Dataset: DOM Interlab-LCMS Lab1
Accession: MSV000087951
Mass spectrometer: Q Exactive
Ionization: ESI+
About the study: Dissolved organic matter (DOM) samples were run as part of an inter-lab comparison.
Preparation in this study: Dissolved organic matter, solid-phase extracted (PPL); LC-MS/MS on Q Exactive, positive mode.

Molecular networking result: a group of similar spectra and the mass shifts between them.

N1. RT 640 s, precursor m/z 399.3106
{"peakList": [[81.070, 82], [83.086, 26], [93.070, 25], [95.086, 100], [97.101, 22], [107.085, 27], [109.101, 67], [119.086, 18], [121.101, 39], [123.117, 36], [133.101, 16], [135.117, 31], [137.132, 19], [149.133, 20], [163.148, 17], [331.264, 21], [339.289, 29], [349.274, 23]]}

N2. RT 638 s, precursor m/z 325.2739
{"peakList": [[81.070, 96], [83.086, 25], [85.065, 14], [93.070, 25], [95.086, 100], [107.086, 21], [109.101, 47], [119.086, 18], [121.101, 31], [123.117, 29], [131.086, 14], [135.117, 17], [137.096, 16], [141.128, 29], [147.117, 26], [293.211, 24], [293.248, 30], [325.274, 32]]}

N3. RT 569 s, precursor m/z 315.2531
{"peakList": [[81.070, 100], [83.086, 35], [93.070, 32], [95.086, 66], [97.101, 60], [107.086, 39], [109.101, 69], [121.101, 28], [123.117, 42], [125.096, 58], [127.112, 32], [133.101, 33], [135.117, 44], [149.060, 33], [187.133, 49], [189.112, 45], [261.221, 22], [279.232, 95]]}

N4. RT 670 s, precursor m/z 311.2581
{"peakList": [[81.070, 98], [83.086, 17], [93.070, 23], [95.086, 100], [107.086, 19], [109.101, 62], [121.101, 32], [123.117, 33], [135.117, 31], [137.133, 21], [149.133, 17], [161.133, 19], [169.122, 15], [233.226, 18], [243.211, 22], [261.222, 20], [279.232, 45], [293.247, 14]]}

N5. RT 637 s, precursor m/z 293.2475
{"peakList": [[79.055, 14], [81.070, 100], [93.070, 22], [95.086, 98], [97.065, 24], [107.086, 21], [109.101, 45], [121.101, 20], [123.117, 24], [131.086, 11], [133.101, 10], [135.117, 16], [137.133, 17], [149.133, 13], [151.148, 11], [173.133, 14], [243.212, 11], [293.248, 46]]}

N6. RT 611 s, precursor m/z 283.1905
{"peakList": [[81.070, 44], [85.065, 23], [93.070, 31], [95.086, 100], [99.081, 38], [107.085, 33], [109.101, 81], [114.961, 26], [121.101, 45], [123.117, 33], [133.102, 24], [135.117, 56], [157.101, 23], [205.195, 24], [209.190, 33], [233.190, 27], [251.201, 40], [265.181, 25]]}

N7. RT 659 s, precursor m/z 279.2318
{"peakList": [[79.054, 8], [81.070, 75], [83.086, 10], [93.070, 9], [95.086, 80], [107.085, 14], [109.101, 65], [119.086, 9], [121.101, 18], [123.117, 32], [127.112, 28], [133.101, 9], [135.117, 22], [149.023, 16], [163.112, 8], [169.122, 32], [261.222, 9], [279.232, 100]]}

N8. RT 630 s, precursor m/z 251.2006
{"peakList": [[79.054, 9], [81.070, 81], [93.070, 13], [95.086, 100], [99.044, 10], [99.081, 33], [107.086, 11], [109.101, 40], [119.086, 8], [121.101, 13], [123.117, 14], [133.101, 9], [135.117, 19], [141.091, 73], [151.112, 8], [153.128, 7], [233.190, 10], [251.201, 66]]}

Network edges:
N7 vs N8: delta m/z 28.031, +C2H4
N5 vs N7: delta m/z 14.016, +CH2
N3 vs N7: delta m/z 36.021, +H4O2
N6 vs N8: delta m/z 31.990, +O2
N4 vs N5: delta m/z 18.011, +H2O
N2 vs N5: delta m/z 32.026, +CH4O
N1 vs N5: delta m/z 106.063, +C4H10O3

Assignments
N7: Tentative: FA 18:3 (C18H30O2, [M+H]+). Belongs to fatty acid.
N8: Composition C16H27O2+; not identified further.
N5: Composition C19H33O2+; not identified further. Likely class: Fatty Acyls. May be an in-source fragment of N2.
N3: Composition C18H35O4+; not identified further.
N6: Composition C16H27O4+; not identified further.
N4: Composition C19H35O3+; not identified further.
N2: Composition C20H37O3+; not identified further. Likely class: Fatty Acyls.
N1: Level 3: related to the [M+H]+ ion of Avocadene 2-acetate, C=CCCCCCCCCCCCC(O)CC(CO)OC(C)=O, with +C4H6O (+70.0419 Da). Ion C23H43O5+, neutral C23H42O5. The link is tentative.
